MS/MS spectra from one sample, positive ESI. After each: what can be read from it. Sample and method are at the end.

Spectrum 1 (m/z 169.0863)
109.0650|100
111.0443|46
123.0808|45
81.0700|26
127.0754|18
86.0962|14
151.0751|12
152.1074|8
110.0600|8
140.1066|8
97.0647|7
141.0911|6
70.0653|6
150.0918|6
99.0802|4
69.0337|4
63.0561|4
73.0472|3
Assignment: Precursor ion composition C9H13O3+; no structure assigned. Eluted at 135 s.
Fragment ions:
- 151.0751: C9H11O2+
- 141.0911: C8H13O2+
- 127.0754: C7H11O2+
- 123.0808: C8H11O+
- 111.0443: C6H7O2+
- 109.0650: C7H9O+
- 99.0802: C6H11O+
- 97.0647: C6H9O+
- 81.0700: C6H9+

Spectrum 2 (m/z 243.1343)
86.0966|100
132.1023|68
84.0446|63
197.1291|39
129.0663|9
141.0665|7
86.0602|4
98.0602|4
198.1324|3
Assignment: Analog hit: Pyroglutamylvaline | CC(C)C(NC(=O)C1CCC(=O)N1)C(=O)O | [M+H]+ | delta +14.0157 | +CH2. Formula C11H18N2O4, [M+H]+. Reads as one more CH2 (methylated form or homolog). The link is tentative. Eluted at 135 s.
Fragment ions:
- 197.1291: C10H17N2O2+
- 132.1023: C6H14NO2+
- 129.0663: C5H9N2O2+
- 98.0602: C5H8NO+
- 86.0966: C5H12N+
- 84.0446: C4H6NO+

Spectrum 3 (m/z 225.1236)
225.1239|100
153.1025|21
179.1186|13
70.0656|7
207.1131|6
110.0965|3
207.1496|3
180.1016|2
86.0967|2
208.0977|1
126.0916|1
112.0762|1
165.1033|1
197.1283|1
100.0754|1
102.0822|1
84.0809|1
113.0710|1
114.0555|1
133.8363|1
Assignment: Ion formula C11H17N2O3+; adduct and structure open. Eluted at 135 s.
Fragment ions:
- 225.1239: C11H17N2O3+ (precursor)
- 208.0977: C11H14NO3+
- 207.1131: C11H15N2O2+
- 197.1283: C10H17N2O2+
- 180.1016: C10H14NO2+
- 179.1186: C10H15N2O+
- 165.1033: C9H13N2O+
- 153.1025: C8H13N2O+
- 126.0916: C7H12NO+
- 114.0555: C5H8NO2+
- 113.0710: C5H9N2O+
- 112.0762: C6H10NO+
- 110.0965: C7H12N+
- 100.0754: C5H10NO+
- 86.0967: C5H12N+
- 84.0809: C5H10N+
- 70.0656: C4H8N+

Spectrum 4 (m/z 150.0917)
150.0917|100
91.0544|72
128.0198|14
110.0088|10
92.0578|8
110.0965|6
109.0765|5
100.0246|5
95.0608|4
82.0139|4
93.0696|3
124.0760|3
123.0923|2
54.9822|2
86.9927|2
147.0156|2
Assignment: Ion formula C9H12NO+; adduct and structure open. Likely class: Benzene and substituted derivatives. Eluted at 136 s.
Fragment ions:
- 150.0917: C9H12NO+ (precursor)
- 124.0760: C7H10NO+
- 93.0696: C7H9+
- 91.0544: C7H7+

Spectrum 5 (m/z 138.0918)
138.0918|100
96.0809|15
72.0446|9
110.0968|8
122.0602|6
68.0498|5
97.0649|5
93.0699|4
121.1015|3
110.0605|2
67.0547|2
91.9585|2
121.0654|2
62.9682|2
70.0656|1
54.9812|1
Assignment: Ion formula C8H12NO+; adduct and structure open. Eluted at 136 s.
Fragment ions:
- 138.0918: C8H12NO+ (precursor)
- 122.0602: C7H8NO+
- 121.0654: C8H9O+
- 110.0968: C7H12N+
- 110.0605: C6H8NO+
- 97.0649: C6H9O+
- 96.0809: C6H10N+
- 93.0699: C7H9+
- 72.0446: C3H6NO+
- 70.0656: C4H8N+
- 68.0498: C4H6N+
- 67.0547: C5H7+
Possible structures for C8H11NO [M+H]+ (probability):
- 2-Acetyl-1-ethylpyrrole, CCn1cccc1C(C)=O 15%
- something else 85%

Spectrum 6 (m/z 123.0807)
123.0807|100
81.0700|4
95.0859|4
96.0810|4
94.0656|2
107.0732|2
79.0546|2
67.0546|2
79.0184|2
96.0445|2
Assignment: Likely formula C8H10O ([M+H]+, ion C8H11O+). Eluted at 136 s.
Fragment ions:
- 123.0807: C8H11O+ (precursor)
- 95.0859: C7H11+
- 81.0700: C6H9+
- 79.0546: C6H7+
- 79.0184: C5H3O+
- 67.0546: C5H7+

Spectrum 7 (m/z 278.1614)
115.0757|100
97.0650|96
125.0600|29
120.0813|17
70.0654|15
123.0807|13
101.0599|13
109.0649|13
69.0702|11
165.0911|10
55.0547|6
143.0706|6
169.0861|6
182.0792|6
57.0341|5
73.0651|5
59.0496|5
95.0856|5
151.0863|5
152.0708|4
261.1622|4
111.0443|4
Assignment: Likely formula C12H20O6 ([M+NH4]+, ion C12H24NO6+). Eluted at 136 s.
Fragment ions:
- 169.0861: C9H13O3+
- 165.0911: C10H13O2+
- 152.0708: C8H10NO2+
- 143.0706: C7H11O3+
- 125.0600: C7H9O2+
- 123.0807: C8H11O+
- 115.0757: C6H11O2+
- 111.0443: C6H7O2+
- 109.0649: C7H9O+
- 101.0599: C5H9O2+
- 97.0650: C6H9O+
- 95.0856: C7H11+
- 73.0651: C4H9O+
- 69.0702: C5H9+
- 59.0496: C3H7O+
- 57.0341: C3H5O+
- 55.0547: C4H7+

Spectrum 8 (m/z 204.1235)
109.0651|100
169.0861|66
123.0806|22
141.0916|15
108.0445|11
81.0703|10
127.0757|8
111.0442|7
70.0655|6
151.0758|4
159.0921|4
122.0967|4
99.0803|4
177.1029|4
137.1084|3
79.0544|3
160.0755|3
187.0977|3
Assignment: Ion formula C9H18NO4+; adduct and structure open. Likely class: Lactones. Eluted at 136 s.
Fragment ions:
- 169.0861: C9H13O3+
- 151.0758: C9H11O2+
- 141.0916: C8H13O2+
- 127.0757: C7H11O2+
- 123.0806: C8H11O+
- 111.0442: C6H7O2+
- 109.0651: C7H9O+
- 81.0703: C6H9+

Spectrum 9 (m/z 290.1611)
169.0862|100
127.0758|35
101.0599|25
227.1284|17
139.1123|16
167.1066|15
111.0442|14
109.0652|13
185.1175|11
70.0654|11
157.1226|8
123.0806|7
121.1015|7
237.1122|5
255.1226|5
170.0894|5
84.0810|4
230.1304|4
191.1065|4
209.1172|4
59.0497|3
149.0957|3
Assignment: Likely formula C13H20O6 ([M+NH4]+, ion C13H24NO6+). Eluted at 138 s.
Fragment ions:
- 255.1226: C13H19O5+
- 237.1122: C13H17O4+
- 227.1284: C12H19O4+
- 185.1175: C10H17O3+
- 169.0862: C9H13O3+
- 167.1066: C10H15O2+
- 157.1226: C9H17O2+
- 139.1123: C9H15O+
- 127.0758: C7H11O2+
- 123.0806: C8H11O+
- 121.1015: C9H13+
- 111.0442: C6H7O2+
- 109.0652: C7H9O+
- 101.0599: C5H9O2+
Possible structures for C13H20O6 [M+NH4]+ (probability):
- 6,8-dioxotridecanedioic acid, O=C(O)CCCCC(=O)CC(=O)CCCCC(=O)O 5%
- CCC1CC(=O)OC(C)CC(=O)OC(C)CC(=O)O1 3%
- CC(C)(CC(=O)CC(=O)CC(C)(C)C(=O)O)C(=O)O (in silico) 3%
- something else 89%

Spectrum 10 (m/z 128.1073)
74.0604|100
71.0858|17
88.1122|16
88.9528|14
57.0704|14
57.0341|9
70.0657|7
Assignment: Ion formula C7H14NO+; adduct and structure open. Eluted at 138 s.
Fragment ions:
- 74.0604: C3H8NO+
- 71.0858: C5H11+
- 70.0657: C4H8N+
- 57.0704: C4H9+
- 57.0341: C3H5O+

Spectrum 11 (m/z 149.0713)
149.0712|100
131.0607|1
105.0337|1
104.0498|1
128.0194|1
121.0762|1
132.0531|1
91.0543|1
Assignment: Likely formula C8H8N2O ([M+H]+, ion C8H9N2O+). Eluted at 139 s.
Fragment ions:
- 149.0712: C8H9N2O+ (precursor)
- 131.0607: C8H7N2+
- 121.0762: C7H9N2+
- 105.0337: C7H5O+
- 104.0498: C7H6N+
- 91.0543: C7H7+

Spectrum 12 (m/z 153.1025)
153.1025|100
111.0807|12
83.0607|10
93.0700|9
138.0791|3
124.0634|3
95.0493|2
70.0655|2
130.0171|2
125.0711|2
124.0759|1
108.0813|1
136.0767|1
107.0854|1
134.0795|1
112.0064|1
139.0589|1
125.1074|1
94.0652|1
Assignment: Ion formula C8H13N2O+; adduct and structure open. Eluted at 140 s.
Fragment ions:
- 153.1025: C8H13N2O+ (precursor)
- 138.0791: C7H10N2O+•
- 136.0767: C8H10NO+
- 125.1074: C7H13N2+
- 125.0711: C6H9N2O+
- 124.0759: C7H10NO+
- 124.0634: C6H8N2O+•
- 111.0807: C7H11O+
- 108.0813: C7H10N+
- 95.0493: C6H7O+
- 94.0652: C6H8N+
- 93.0700: C7H9+
- 83.0607: C4H7N2+
- 70.0655: C4H8N+

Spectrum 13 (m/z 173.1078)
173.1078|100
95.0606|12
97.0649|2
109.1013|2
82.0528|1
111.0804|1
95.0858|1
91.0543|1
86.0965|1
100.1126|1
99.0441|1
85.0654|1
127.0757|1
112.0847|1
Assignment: Ion formula C11H13N2+; adduct and structure open. Eluted at 140 s.
Fragment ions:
- 173.1078: C11H13N2+ (precursor)
- 95.0858: C7H11+
- 95.0606: C5H7N2+
- 91.0543: C7H7+

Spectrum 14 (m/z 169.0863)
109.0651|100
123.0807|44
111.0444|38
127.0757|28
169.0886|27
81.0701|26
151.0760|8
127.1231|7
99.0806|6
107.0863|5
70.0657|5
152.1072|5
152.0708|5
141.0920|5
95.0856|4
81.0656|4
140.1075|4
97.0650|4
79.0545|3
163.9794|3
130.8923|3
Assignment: Ion formula C9H13O3+; adduct and structure open. Eluted at 140 s.
Fragment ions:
- 151.0760: C9H11O2+
- 141.0920: C8H13O2+
- 127.0757: C7H11O2+
- 123.0807: C8H11O+
- 111.0444: C6H7O2+
- 109.0651: C7H9O+
- 107.0863: C8H11+
- 99.0806: C6H11O+
- 95.0856: C7H11+
- 81.0701: C6H9+

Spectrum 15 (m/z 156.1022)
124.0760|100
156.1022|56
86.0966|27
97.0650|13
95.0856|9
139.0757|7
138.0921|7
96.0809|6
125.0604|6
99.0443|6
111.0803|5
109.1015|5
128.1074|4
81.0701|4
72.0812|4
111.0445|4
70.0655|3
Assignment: Likely formula C8H13NO2 ([M+H]+, ion C8H14NO2+). Eluted at 142 s.
Fragment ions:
- 156.1022: C8H14NO2+ (precursor)
- 139.0757: C8H11O2+
- 138.0921: C8H12NO+
- 128.1074: C7H14NO+
- 125.0604: C7H9O2+
- 124.0760: C7H10NO+
- 111.0803: C7H11O+
- 99.0443: C5H7O2+
- 97.0650: C6H9O+
- 96.0809: C6H10N+
- 95.0856: C7H11+
- 86.0966: C5H12N+

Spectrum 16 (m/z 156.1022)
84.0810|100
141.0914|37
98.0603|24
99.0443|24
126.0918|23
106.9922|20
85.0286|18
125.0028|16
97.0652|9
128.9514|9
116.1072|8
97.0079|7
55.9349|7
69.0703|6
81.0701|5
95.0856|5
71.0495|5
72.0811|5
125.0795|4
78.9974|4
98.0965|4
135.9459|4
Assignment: Ion formula C8H14NO2+; adduct and structure open. Eluted at 142 s.
Fragment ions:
- 126.0918: C7H12NO+
- 99.0443: C5H7O2+
- 98.0965: C6H12N+
- 98.0603: C5H8NO+
- 97.0652: C6H9O+
- 95.0856: C7H11+
- 85.0286: C4H5O2+
- 84.0810: C5H10N+
- 81.0701: C6H9+
- 72.0811: C4H10N+
- 71.0495: C4H7O+
- 69.0703: C5H9+

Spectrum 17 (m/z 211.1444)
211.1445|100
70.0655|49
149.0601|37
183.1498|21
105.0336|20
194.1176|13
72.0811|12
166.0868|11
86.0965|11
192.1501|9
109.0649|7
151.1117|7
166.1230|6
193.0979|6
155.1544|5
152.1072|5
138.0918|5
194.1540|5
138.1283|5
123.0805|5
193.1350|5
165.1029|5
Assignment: Likely formula C11H18N2O2 ([M+H]+, ion C11H19N2O2+). Eluted at 143 s.
Fragment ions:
- 211.1445: C11H19N2O2+ (precursor)
- 194.1176: C11H16NO2+
- 193.1350: C11H17N2O+
- 183.1498: C10H19N2O+
- 166.1230: C10H16NO+
- 166.0868: C9H12NO2+
- 165.1029: C9H13N2O+
- 155.1544: C9H19N2+
- 152.1072: C9H14NO+
- 151.1117: C10H15O+
- 138.1283: C9H16N+
- 138.0918: C8H12NO+
- 123.0805: C8H11O+
- 109.0649: C7H9O+
- 105.0336: C7H5O+
- 86.0965: C5H12N+
- 72.0811: C4H10N+
- 70.0655: C4H8N+

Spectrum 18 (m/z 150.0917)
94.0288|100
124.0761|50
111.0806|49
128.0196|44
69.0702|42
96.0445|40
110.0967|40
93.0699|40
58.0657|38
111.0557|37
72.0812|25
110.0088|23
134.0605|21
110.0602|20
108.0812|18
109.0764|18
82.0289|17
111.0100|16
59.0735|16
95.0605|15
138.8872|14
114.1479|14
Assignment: Ion formula C9H12NO+; adduct and structure open. Eluted at 143 s.
Fragment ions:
- 134.0605: C8H8NO+
- 124.0761: C7H10NO+
- 111.0806: C7H11O+
- 110.0602: C6H8NO+
- 108.0812: C7H10N+
- 96.0445: C5H6NO+
- 94.0288: C5H4NO+
- 93.0699: C7H9+
- 82.0289: C4H4NO+
- 69.0702: C5H9+
- 58.0657: C3H8N+

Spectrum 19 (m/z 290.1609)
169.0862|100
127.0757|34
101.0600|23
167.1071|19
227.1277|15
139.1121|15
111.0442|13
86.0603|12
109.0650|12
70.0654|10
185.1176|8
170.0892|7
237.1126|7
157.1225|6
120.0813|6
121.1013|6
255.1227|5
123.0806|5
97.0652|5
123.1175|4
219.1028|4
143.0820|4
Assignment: Likely formula C13H20O6 ([M+NH4]+, ion C13H24NO6+). Eluted at 144 s.
Fragment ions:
- 255.1227: C13H19O5+
- 237.1126: C13H17O4+
- 227.1277: C12H19O4+
- 219.1028: C13H15O3+
- 185.1176: C10H17O3+
- 169.0862: C9H13O3+
- 167.1071: C10H15O2+
- 157.1225: C9H17O2+
- 139.1121: C9H15O+
- 127.0757: C7H11O2+
- 123.1175: C9H15+
- 123.0806: C8H11O+
- 121.1013: C9H13+
- 111.0442: C6H7O2+
- 109.0650: C7H9O+
- 101.0600: C5H9O2+
- 97.0652: C6H9O+
Possible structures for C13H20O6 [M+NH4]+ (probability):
- 6,8-dioxotridecanedioic acid, O=C(O)CCCCC(=O)CC(=O)CCCCC(=O)O 5%
- CCC1CC(=O)OC(C)CC(=O)OC(C)CC(=O)O1 3%
- CC(C)(CC(=O)CC(=O)CC(C)(C)C(=O)O)C(=O)O (in silico) 3%
- something else 89%

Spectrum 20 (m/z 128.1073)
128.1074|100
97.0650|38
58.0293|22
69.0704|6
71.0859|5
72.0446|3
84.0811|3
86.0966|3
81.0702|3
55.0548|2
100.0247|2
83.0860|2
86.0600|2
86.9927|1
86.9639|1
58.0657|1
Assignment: Ion formula C7H14NO+; adduct and structure open. Eluted at 144 s.
Fragment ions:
- 128.1074: C7H14NO+ (precursor)
- 97.0650: C6H9O+
- 86.0966: C5H12N+
- 86.0600: C4H8NO+
- 84.0811: C5H10N+
- 83.0860: C6H11+
- 81.0702: C6H9+
- 72.0446: C3H6NO+
- 71.0859: C5H11+
- 69.0704: C5H9+
- 58.0293: C2H4NO+
- 55.0548: C4H7+

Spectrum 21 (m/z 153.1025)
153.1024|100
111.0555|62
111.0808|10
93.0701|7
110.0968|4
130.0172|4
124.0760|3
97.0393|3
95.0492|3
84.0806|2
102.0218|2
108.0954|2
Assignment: Ion formula C8H13N2O+; adduct and structure open. Eluted at 145 s.
Fragment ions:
- 153.1024: C8H13N2O+ (precursor)
- 124.0760: C7H10NO+
- 111.0808: C7H11O+
- 111.0555: C5H7N2O+
- 110.0968: C7H12N+
- 97.0393: C4H5N2O+
- 95.0492: C6H7O+
- 93.0701: C7H9+

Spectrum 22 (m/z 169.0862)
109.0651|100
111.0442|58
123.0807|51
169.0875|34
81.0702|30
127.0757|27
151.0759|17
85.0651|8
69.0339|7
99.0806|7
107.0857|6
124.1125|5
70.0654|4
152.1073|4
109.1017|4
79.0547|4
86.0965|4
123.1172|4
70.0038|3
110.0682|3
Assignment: Ion formula C9H13O3+; adduct and structure open. Eluted at 146 s.
Fragment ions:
- 169.0875: C9H13O3+ (precursor)
- 151.0759: C9H11O2+
- 127.0757: C7H11O2+
- 123.0807: C8H11O+
- 111.0442: C6H7O2+
- 109.0651: C7H9O+
- 107.0857: C8H11+
- 99.0806: C6H11O+
- 85.0651: C5H9O+
- 81.0702: C6H9+
- 69.0339: C4H5O+

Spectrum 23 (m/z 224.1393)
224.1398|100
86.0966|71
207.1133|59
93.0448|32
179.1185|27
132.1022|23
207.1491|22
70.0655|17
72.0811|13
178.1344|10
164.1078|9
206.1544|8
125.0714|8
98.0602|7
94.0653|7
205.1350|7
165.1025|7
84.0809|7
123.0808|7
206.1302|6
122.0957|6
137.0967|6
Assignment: Likely formula C11H17N3O2 ([M+H]+, ion C11H18N3O2+). Eluted at 147 s.
Fragment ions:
- 224.1398: C11H18N3O2+ (precursor)
- 207.1133: C11H15N2O2+
- 206.1302: C11H16N3O+
- 179.1185: C10H15N2O+
- 178.1344: C10H16N3+
- 165.1025: C9H13N2O+
- 164.1078: C10H14NO+
- 137.0967: C9H13O+
- 132.1022: C6H14NO2+
- 125.0714: C6H9N2O+
- 123.0808: C8H11O+
- 98.0602: C5H8NO+
- 94.0653: C6H8N+
- 93.0448: C5H5N2+
- 86.0966: C5H12N+
- 84.0809: C5H10N+
- 72.0811: C4H10N+
- 70.0655: C4H8N+

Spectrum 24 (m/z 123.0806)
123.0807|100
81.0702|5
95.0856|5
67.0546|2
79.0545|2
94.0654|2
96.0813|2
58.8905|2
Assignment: Likely formula C8H10O ([M+H]+, ion C8H11O+). Eluted at 147 s.
Fragment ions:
- 123.0807: C8H11O+ (precursor)
- 95.0856: C7H11+
- 81.0702: C6H9+
- 79.0545: C6H7+
- 67.0546: C5H7+

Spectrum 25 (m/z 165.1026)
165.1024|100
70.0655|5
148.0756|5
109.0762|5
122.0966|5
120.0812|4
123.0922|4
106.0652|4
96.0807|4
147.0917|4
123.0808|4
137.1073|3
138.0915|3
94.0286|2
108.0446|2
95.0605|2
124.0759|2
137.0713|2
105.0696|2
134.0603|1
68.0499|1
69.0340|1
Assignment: Ion formula C9H13N2O+; adduct and structure open. Eluted at 148 s.
Fragment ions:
- 165.1024: C9H13N2O+ (precursor)
- 148.0756: C9H10NO+
- 147.0917: C9H11N2+
- 138.0915: C8H12NO+
- 137.1073: C8H13N2+
- 137.0713: C7H9N2O+
- 134.0603: C8H8NO+
- 124.0759: C7H10NO+
- 123.0922: C7H11N2+
- 123.0808: C8H11O+
- 122.0966: C8H12N+
- 120.0812: C8H10N+
- 109.0762: C6H9N2+
- 108.0446: C6H6NO+
- 106.0652: C7H8N+
- 105.0696: C8H9+
- 96.0807: C6H10N+
- 95.0605: C5H7N2+
- 94.0286: C5H4NO+
- 70.0655: C4H8N+
- 69.0340: C4H5O+
- 68.0499: C4H6N+

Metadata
Species: Homo sapiens
MS platform: Q Exactive
Study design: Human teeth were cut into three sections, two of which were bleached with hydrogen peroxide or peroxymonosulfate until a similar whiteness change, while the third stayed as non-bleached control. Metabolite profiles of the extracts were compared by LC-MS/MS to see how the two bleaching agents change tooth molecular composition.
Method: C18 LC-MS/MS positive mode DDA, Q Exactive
Material: tooth crown (enamel and dentin)
Treatment: hydrogen peroxide bleaching
Dataset: phase 3 300 human teeth samples
